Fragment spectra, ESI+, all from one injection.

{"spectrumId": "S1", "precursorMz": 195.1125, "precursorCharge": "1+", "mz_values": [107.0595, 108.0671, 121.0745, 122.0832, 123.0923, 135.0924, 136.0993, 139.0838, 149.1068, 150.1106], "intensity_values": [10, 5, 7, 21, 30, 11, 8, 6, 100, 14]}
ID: C10H15N2O2+; most likely C10H14N2O2 as [M+H]+. No structure assigned. RT = 2.6 min.
Annotated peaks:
- 149.1068 C9H13N2+ (CH2O2 lost)
- 135.0924 C8H11N2+ (C2H4O2 lost)
- 122.0832 C7H10N2+•
- 107.0595 C6H7N2+ (C4H8O2 lost)

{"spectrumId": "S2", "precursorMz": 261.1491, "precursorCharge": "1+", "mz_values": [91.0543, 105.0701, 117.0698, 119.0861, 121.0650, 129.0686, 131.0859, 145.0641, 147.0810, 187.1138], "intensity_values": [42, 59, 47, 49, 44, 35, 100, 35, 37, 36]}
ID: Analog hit: Glechomafuran | Cc1coc2c1CC1OC1(C)CCC1OC1(C)C2 | [M+H]+ | delta +12.0000 | +C. So [M+H]+ of C16H20O3. Treat the relationship as a lead only. RT = 2.8 min.
Annotated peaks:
- 147.0810 C10H11O+
- 145.0641 C10H9O+
- 131.0859 C10H11+
- 121.0650 C8H9O+
- 119.0861 C9H11+
- 117.0698 C9H9+
- 105.0701 C8H9+
- 91.0543 C7H7+

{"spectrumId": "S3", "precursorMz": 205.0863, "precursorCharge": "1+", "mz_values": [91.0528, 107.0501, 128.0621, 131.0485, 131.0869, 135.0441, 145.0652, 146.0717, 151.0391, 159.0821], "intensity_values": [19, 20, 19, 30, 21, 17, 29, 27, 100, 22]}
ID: Ion formula C12H13O3+; adduct and structure open. RT = 2.9 min.
Annotated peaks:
- 151.0391 C8H7O3+ (C4H6 lost)
- 146.0717 C10H10O+•
- 145.0652 C10H9O+ (C2H4O2 lost)
- 135.0441 C8H7O2+ (C4H6O lost)
- 131.0869 C10H11+ (C2H2O3 lost)
- 131.0485 C9H7O+ (C3H6O2 lost)
- 128.0621 C10H8+•
- 107.0501 C7H7O+ (C5H6O2 lost)

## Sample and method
Acquired on: impact HD
Preparation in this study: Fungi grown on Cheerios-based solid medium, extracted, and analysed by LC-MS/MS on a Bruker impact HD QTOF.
Material: fungal culture extract
Medium: Cheerios-based medium
Run type: medium control
Study: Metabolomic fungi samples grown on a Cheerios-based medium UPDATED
